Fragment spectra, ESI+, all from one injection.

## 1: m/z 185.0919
149.0708 (100, C8H9N2O+), 185.0919 (54, precursor), 167.0814 (44, C8H11N2O2+), 120.0681 (39, C7H8N2+•), 121.0759 (27, C7H9N2+), 167.0532 (23), 117.9796 (16), 149.0431 (15), 116.9719 (11), 155.0814 (9, C7H11N2O2+), 70.0651 (6, C4H8N+), 94.0649 (6, C6H8N+), 137.0706 (5, C7H9N2O+), 154.0735 (5), 166.0493 (4), 108.0682 (4), 68.0494 (4), 161.9691 (3), 148.0392 (2), 136.0631 (2), 109.0759 (2), 123.0550 (2), 111.0551 (2), 107.0601 (2), 138.0787 (2), 110.0715 (2), 86.0965 (2), 125.0707 (2)
ID: Ion C8H13N2O3+, likely [M+H]+ of C8H12N2O3; structure open. (p = 0.88). Retention time: 1.1 min.
Structure candidates for C8H12N2O3 [M+H]+, most likely first: 0.12 1-[5-(2-hydroxyethyl)pyrazin-2-yl]ethane-1,2-diol, OCCc1cnc(C(O)CO)cn1 (in silico) | 0.88 something else

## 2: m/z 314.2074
314.2068 (100, precursor), 110.0712 (97, C5H8N3+), 268.2015 (23, C14H26N3O2+), 95.0602 (16, C5H7N2+), 156.0767 (16, C6H10N3O2+), 83.0603 (9, C4H7N2+), 93.0446 (6, C5H5N2+), 112.0868 (5, C5H10N3+), 81.0698 (3), 269.1851 (3), 71.0854 (3, C5H11+), 111.0551 (2), 82.0524 (2), 71.0491 (2), 70.0650 (2), 67.0543 (2), 270.2171 (2, C14H28N3O2+), 240.1829 (1), 253.1901 (1), 141.1275 (1), 69.0699 (1), 72.0807 (1), 55.0545 (1), 68.0496 (1), 56.0497 (1), 99.0803 (1)
ID: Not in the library, but it fragments like a known compound (CCCCCC(CC)NC(Cc1cnc[nH]1)C(=O)O) offset by +46.0055 = +CH2O2. So [M+H]+ of C15H27N3O4. The link is tentative. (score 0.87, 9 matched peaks). Retention time: 3.3 min.

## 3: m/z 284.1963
110.0712 (100, C5H8N3+), 284.1965 (86, precursor), 238.1911 (17, C13H24N3O+), 156.0763 (14, C6H10N3O2+), 99.0440 (12), 95.0603 (12, C5H7N2+), 83.0600 (10, C4H7N2+), 69.0700 (10), 93.0446 (8, C5H5N2+), 112.0872 (4, C5H10N3+), 240.2072 (3, C13H26N3O+), 249.1322 (3), 117.0540 (2), 206.1431 (2), 267.1429 (2), 91.9705 (2), 242.1104 (2), 167.9618 (2), 144.1396 (2), 55.0800 (2), 61.9865 (2)
ID: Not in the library, but it fragments like a known compound (CCCCCC(CC)NC(Cc1cnc[nH]1)C(=O)O) offset by +15.9949 = +O. So [M+H]+ of C14H25N3O3. Reads as an extra oxygen (hydroxylated or oxidized form). The formula is firmer than the structure. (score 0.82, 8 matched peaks). Retention time: 3.4 min.

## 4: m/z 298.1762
298.1760 (100, precursor), 110.0713 (81, C5H8N3+), 252.1702 (56, C13H22N3O2+), 99.0439 (19, C5H7O2+), 95.0604 (17, C5H7N2+), 83.0604 (15, C4H7N2+), 55.0545 (9, C4H7+), 235.1170 (9), 73.0282 (8, C3H5O2+), 93.0446 (6, C5H5N2+), 86.0962 (5, C5H12N+), 114.0660 (5, C4H8N3O+), 136.0617 (5), 82.0527 (4), 197.1785 (4), 280.1647 (4, C14H22N3O3+), 84.0810 (4, C5H10N+), 237.1588 (4, C13H21N2O2+), 70.0653 (3)
ID: Ion C14H24N3O4+, likely [M+H]+ of C14H23N3O4; structure open. (p = 0.80). Retention time: 3.4 min.
Structure candidates for C14H23N3O4 [M+H]+, most likely first: 0.06 CCCCCC(O)CC(=O)NC(Cc1cnc[nH]1)C(=O)O (in silico) | 0.04 O=C(CCCCCCCO)NC(Cc1cnc[nH]1)C(=O)O (in silico) | 0.90 something else

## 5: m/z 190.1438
130.1225 (100, C7H16NO+), 112.1119 (85, C7H14N+), 95.0855 (56, C7H11+), 172.1329 (43, C9H18NO2+), 162.0547 (41), 88.0391 (36, C3H6NO2+), 190.1435 (23, precursor), 69.0698 (16, C5H9+), 67.0542 (13, C5H7+), 137.0956 (10, C9H13O+), 149.0232 (9), 56.0497 (9, C3H6N+), 154.1226 (9, C9H16NO+), 126.1279 (9, C8H16N+), 109.1009 (8, C8H13+), 70.0650 (7, C4H8N+), 71.0490 (7, C4H7O+), 116.0494 (7), 155.1072 (6, C9H15O2+), 128.0493 (6), 93.0692 (4, C7H9+), 186.1312 (4), 57.0701 (4), 85.9849 (3)
ID: Ion C9H20NO3+, likely [M+H]+ of C9H19NO3; structure open. (p = 0.96). Retention time: 3.6 min.
Structure candidates for C9H19NO3 [M+H]+, most likely first: 0.19 CCCCCC(O)C(N)CC(=O)O (in silico) | 0.03 CCCCC(O)CC(N)CC(=O)O (in silico) | 0.78 something else

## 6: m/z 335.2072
335.2063 (100, precursor), 289.2020 (78, C16H25N4O+), 274.1913 (19, C16H24N3O+), 83.0604 (16, C4H7N2+), 188.1057 (15, C10H12N4+•), 173.0951 (11, C12H13O+), 290.1846 (7), 70.0650 (7, C4H8N+), 84.0805 (7, C5H10N+), 262.1913 (6, C15H24N3O+), 124.0756 (6, C7H10NO+), 161.0953 (6, C11H13O+), 162.0557 (5, C9H8NO2+), 218.1289 (5, C12H16N3O+), 204.1116 (4), 56.0497 (3, C3H6N+)
ID: Best formula C17H26N4O3 as [M+H]+; not identified further. Retention time: 3.6 min.

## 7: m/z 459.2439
72.0807 (100, C4H10N+), 74.0599 (79, C3H8NO+), 227.1015 (32, C10H15N2O4+), 209.0916 (31, C10H13N2O3+), 326.1717 (31), 86.0962 (29, C5H12N+), 70.0651 (27, C4H8N+), 116.0706 (27, C5H10NO2+), 167.0815 (21, C8H11N2O2+), 361.1787 (17), 298.1761 (15, C14H24N3O4+), 245.1121 (13, C10H17N2O5+), 126.0549 (13, C6H8NO2+), 344.1811 (11, C15H26N3O6+), 55.0545 (11, C4H7+), 316.1890 (9), 110.0713 (9, C5H8N3+), 84.0807 (8, C5H10N+), 412.7552 (8), 150.0388 (7, C4H8NO5+), 56.0496 (6, C3H6N+), 210.2480 (6), 226.0170 (6)
ID: Ion C20H35N4O8+, likely [M+H]+ of C20H34N4O8; structure open. (p = 0.95). Retention time: 3.7 min.
Structure candidates for C20H34N4O8 [M+H]+, most likely first: 0.19 CC(=O)NC(C(=O)NC(C(=O)NC(C(=O)N1CCCC1C(=O)O)C(C)C)C(C)O)C(C)O (in silico) | 0.81 something else

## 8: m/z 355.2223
84.0807 (100, C5H10N+), 355.2227 (91, precursor), 82.0650 (52, C5H8N+), 98.0600 (18, C5H8NO+), 130.0861 (16, C6H12NO2+), 291.2058 (16, C17H27N2O2+), 309.2173 (13, C17H29N2O3+), 274.1816 (6), 319.2010 (5, C18H27N2O3+), 337.2120 (5, C18H29N2O4+), 210.1498 (5), 107.9318 (5), 131.1180 (5, C6H15N2O+), 70.0649 (4, C4H8N+), 52.9384 (3)
ID: Best formula C18H30N2O5 as [M+H]+; not identified further. Retention time: 4.0 min.

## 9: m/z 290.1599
254.1380 (100, C13H20NO4+), 60.0445 (83, C2H6NO+), 272.1486 (43, C13H22NO5+), 226.1439 (41, C12H20NO3+), 149.0962 (29, C10H13O+), 121.1010 (24, C9H13+), 79.0541 (23, C6H7+), 163.1114 (23, C11H15O+), 93.0695 (20, C7H9+), 145.1010 (20, C11H13+), 81.0697 (20, C6H9+), 191.1062 (18, C12H15O2+), 95.0484 (13, C6H7O+), 135.1163 (12, C10H15+), 173.0966 (12, C12H13O+), 71.0492 (11, C4H7O+), 67.0542 (11, C5H7+), 194.1171 (11, C11H16NO2+), 107.0489 (10, C7H7O+), 160.1329 (10, C8H18NO2+), 272.1812 (9), 131.0851 (8, C10H11+), 208.1335 (8, C12H18NO2+), 109.0654 (7, C7H9O+), 88.0392 (7, C3H6NO2+), 119.0857 (7, C9H11+), 212.1638 (7, C12H22NO2+), 226.9959 (7)
ID: Tentative composition C13H24NO6+. Another ion of the same compound would help confirm this. (p = 0.82). Retention time: 4.0 min.

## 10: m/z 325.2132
325.2119 (100, precursor), 307.2017 (34, C17H27N2O3+), 289.1908 (18, C17H25N2O2+), 261.1954 (11, C16H25N2O+), 279.2070 (4, C16H27N2O2+), 95.0854 (4, C7H11+), 79.0544 (4, C6H7+), 93.0695 (3, C7H9+), 81.0697 (3, C6H9+), 67.0541 (3, C5H7+), 114.0662 (3), 109.0644 (3, C7H9O+), 70.0650 (2, C4H8N+), 96.0687 (2), 84.0804 (2, C5H10N+), 132.8873 (2), 91.0547 (2, C7H7+), 168.9376 (2), 95.0488 (2, C6H7O+)
ID: The ion is C17H29N2O4+. (p = 0.98). Retention time: 4.1 min.

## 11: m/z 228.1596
147.1169 (100, C11H15+), 193.1222 (79, C12H17O2+), 210.1483 (70, C12H20NO2+), 228.1582 (64, precursor), 81.0698 (39, C6H9+), 119.9750 (38), 211.1326 (35, C12H19O3+), 175.1120 (35, C12H15O+), 118.9673 (29), 119.0856 (27, C9H11+), 97.0648 (26, C6H9O+), 165.1274 (26, C11H17O+), 91.0539 (25, C7H7+), 105.0696 (24, C8H9+), 157.1012 (23, C12H13+), 133.1011 (21, C10H13+), 67.0542 (19, C5H7+), 93.0697 (18, C7H9+), 163.9653 (17), 181.9505 (17), 95.0491 (16, C6H7O+), 85.0653 (14, C5H9O+), 129.0689 (14, C10H9+), 109.1012 (14, C8H13+), 69.0701 (13, C5H9+), 149.0957 (13, C10H13O+), 57.0701 (13, C4H9+), 79.0539 (12, C6H7+)
ID: The ion is C12H22NO3+. (p = 1.00). Retention time: 4.2 min.

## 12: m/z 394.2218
394.2215 (100, precursor), 376.2113 (42, C21H30NO5+), 120.0808 (19, C8H10N+), 179.0335 (17, C9H7O4+), 330.2063 (15, C20H28NO3+), 358.2003 (15, C21H28NO4+), 358.1107 (14), 340.1899 (14, C21H26NO3+), 150.0550 (12, C8H8NO2+), 376.1235 (12), 151.0388 (11, C8H7O3+), 238.0708 (8, C11H12NO5+), 178.0498 (7, C9H8NO3+), 316.1019 (7), 196.0599 (7, C9H10NO4+), 86.0963 (6, C5H12N+), 95.0487 (6, C6H7O+), 302.2127 (5), 84.0442 (5, C4H6NO+), 241.7862 (5), 136.0389 (5, C7H6NO2+), 79.0541 (5, C6H7+), 312.1958 (5, C20H26NO2+), 134.0597 (5, C8H8NO+), 55.0544 (4, C4H7+), 85.0283 (4, C4H5O2+), 190.0859 (4, C11H12NO2+), 364.7831 (4)
ID: The ion is C21H32NO6+. (p = 0.98). Retention time: 4.2 min.

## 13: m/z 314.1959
314.1958 (100, precursor), 254.1746 (78, C14H24NO3+), 70.0651 (43, C4H8N+), 296.1849 (38, C16H26NO4+), 71.0490 (21, C4H7O+), 245.0468 (19), 88.0755 (13, C4H10NO+), 67.0541 (8, C5H7+), 93.0701 (8, C7H9+), 83.0850 (8, C6H11+), 120.0805 (7, C8H10N+), 81.0696 (7, C6H9+), 236.1632 (6), 279.0464 (6), 51.0442 (5)
ID: The ion is C16H28NO5+. (p = 0.95). Retention time: 4.2 min.

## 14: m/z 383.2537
365.2431 (100, C20H33N2O4+), 383.2534 (96, precursor), 191.1543 (44, C12H19N2+), 237.1593 (32, C13H21N2O2+), 347.2344 (25), 163.1230 (11, C10H15N2+), 219.1490 (10, C13H19N2O+), 319.2380 (10, C19H31N2O2+), 329.2212 (8, C20H29N2O2+), 318.0486 (6), 267.2297 (5), 81.0695 (5, C6H9+), 217.0888 (5), 89.1071 (4, C4H13N2+), 95.0497 (4, C6H7O+), 141.0375 (4)
ID: Ion C20H35N2O5+, likely [M+H]+ of C20H34N2O5; structure open. (p = 0.83). Retention time: 4.3 min.
Structure candidates for C20H34N2O5 [M+H]+, most likely first: 0.18 CCCCCC(O)c1c(C=CC(O)C(O)CCCC(=O)OC)nc(C)n1C | 0.06 CC1(C(O)CCN2C(=O)NC(=O)C2CCCCCCC(=O)O)CCCCC1 | 0.06 CC1(CCCCCCC(=O)O)C(=O)NC(=O)N1CCC(O)C1CCCCC1 | 0.04 CC1CCC(C(O)CCn2c(CCCCCCC(=O)O)c(O)[nH]c2=O)CC1 | 0.66 something else

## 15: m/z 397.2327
397.2326 (100, precursor), 343.2010 (54, C20H27N2O3+), 379.2221 (39, C20H31N2O5+), 361.2124 (36, C20H29N2O4+), 315.2057 (21, C19H27N2O2+), 299.2104 (18), 287.2112 (15, C18H27N2O+), 203.1183 (9, C12H15N2O+), 317.2223 (9, C19H29N2O2+), 217.1702 (5, C14H21N2+), 217.1312 (5), 72.0808 (5, C4H10N+)
ID: Ion C20H33N2O6+, likely [M+H]+ of C20H32N2O6; structure open. (p = 0.78). Retention time: 4.3 min.

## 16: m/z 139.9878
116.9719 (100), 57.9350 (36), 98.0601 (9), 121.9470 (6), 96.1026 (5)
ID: No annotation. Retention time: 4.5 min.

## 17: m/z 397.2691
397.2696 (100, precursor), 379.2589 (49, C21H35N2O4+), 361.2487 (32, C21H33N2O3+), 177.1383 (31, C11H17N2+), 343.2375 (14, C21H31N2O2+), 223.1443 (5, C12H19N2O2+), 315.2438 (4, C20H31N2O+), 205.1341 (4, C12H17N2O+), 96.0681 (3), 95.0602 (3, C5H7N2+), 299.2477 (2, C20H31N2+), 94.0649 (2, C6H8N+), 67.0541 (2, C5H7+), 134.0965 (2), 109.0764 (2), 263.1729 (2), 160.1129 (2), 81.0698 (2), 191.1544 (2), 178.8412 (1), 316.1022 (1), 163.0860 (1), 89.8847 (1), 70.0650 (1)
ID: The ion is C21H37N2O5+. (p = 0.93). Retention time: 4.5 min.

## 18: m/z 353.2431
353.2426 (100, precursor), 335.2322 (36, C19H31N2O3+), 317.2218 (19, C19H29N2O2+), 289.2269 (13, C18H29N2O+), 273.2315 (4, C18H29N2+), 177.1385 (4, C11H17N2+), 96.0680 (3), 109.0757 (2, C6H9N2+), 219.1495 (2, C13H19N2O+), 95.0601 (2, C5H7N2+), 261.2320 (1, C17H29N2+), 307.2381 (1), 135.0922 (1), 110.0843 (1), 191.1544 (1), 55.0547 (1), 165.1388 (1), 136.0999 (1), 160.1123 (1), 237.1592 (1), 123.0916 (1), 149.1076 (1), 178.1462 (1)
ID: Ion C19H33N2O4+, likely [M+H]+ of C19H32N2O4; structure open. (p = 0.71). Retention time: 4.5 min.

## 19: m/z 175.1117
175.1117 (100, precursor), 157.1010 (30, C12H13+), 59.0494 (26, C3H7O+), 119.0853 (16, C9H11+), 129.0697 (13, C10H9+), 91.0657 (12), 105.0699 (10, C8H9+), 133.1006 (8, C10H13+), 147.1161 (7, C11H15+), 67.0544 (7, C5H7+), 131.0856 (6, C10H11+), 91.0604 (6), 137.8429 (5), 157.0431 (5), 114.1097 (5), 103.9290 (5), 81.0698 (5, C6H9+), 55.0180 (5, C3H3O+), 57.0338 (5, C3H5O+), 103.0552 (4), 66.0682 (4)
ID: The ion is C12H15O+. Possibly formed in the source. (p = 0.90). Retention time: 4.6 min.

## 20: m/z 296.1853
296.1851 (100, precursor), 278.1740 (42, C16H24NO3+), 59.0493 (27, C3H7O+), 138.0549 (25, C7H8NO2+), 250.1800 (13, C15H24NO2+), 194.1173 (12, C11H16NO2+), 195.1249 (9, C11H17NO2+•), 103.0752 (5, C5H11O2+), 208.1323 (4, C12H18NO2+), 152.0705 (3, C8H10NO2+), 117.0906 (3, C6H13O2+), 176.1063 (3, C11H14NO+), 81.0696 (3, C6H9+), 251.1859 (3), 93.0689 (2, C7H9+), 71.0943 (2), 110.0599 (2, C6H8NO+), 78.9272 (2)
ID: Ion C16H26NO4+, likely [M+H]+ of C16H25NO4; structure open. (p = 0.94). Retention time: 4.6 min.

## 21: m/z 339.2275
339.2270 (100, precursor), 293.2217 (34, C17H29N2O2+), 237.1592 (33, C13H21N2O2+), 191.1541 (33, C12H19N2+), 321.2166 (10, C18H29N2O3+), 219.1489 (10, C13H19N2O+), 247.2163 (9, C16H27N2+), 164.0703 (8, C9H10NO2+), 275.2113 (6, C17H27N2O+), 136.0757 (5, C8H10NO+), 124.1120 (3, C8H14N+), 81.0697 (3, C6H9+), 182.0807 (3, C9H12NO3+), 303.2051 (3), 202.1436 (2, C10H20NO3+), 237.1830 (2), 95.0850 (2, C7H11+), 55.0543 (2, C4H7+), 138.0911 (2, C8H12NO+), 83.0486 (2, C5H7O+), 93.0697 (1, C7H9+), 109.0759 (1, C6H9N2+), 109.0643 (1, C7H9O+), 79.0541 (1, C6H7+), 91.0539 (1), 69.0696 (1), 190.8259 (1), 110.0832 (1)
ID: Ion C18H31N2O4+, likely [M+H]+ of C18H30N2O4; structure open. (p = 0.83). Retention time: 4.6 min.

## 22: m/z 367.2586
367.2583 (100, precursor), 349.2478 (27, C20H33N2O3+), 331.2372 (12, C20H31N2O2+), 303.2427 (6, C19H31N2O+), 287.2478 (3, C19H31N2+), 191.1539 (3, C12H19N2+), 110.0837 (3), 123.0914 (3, C7H11N2+), 349.2112 (2), 109.0761 (2, C6H9N2+), 321.2531 (1, C19H33N2O2+), 251.1751 (1, C14H23N2O2+), 70.0650 (1, C4H8N+), 233.1650 (1), 93.0698 (1), 121.0757 (1), 82.0652 (1), 331.1967 (1), 81.0698 (1), 124.0994 (1), 137.1071 (1), 79.0541 (1), 285.1843 (1), 221.1637 (1), 149.1071 (1), 95.0602 (1)
ID: Ion C20H35N2O4+, likely [M+H]+ of C20H34N2O4; structure open. (p = 0.84). Retention time: 4.7 min.

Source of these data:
Organism: Mus musculus
MS platform: Q Exactive
Sample: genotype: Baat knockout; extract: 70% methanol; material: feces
Study: BAAT knockout mouse metabolome
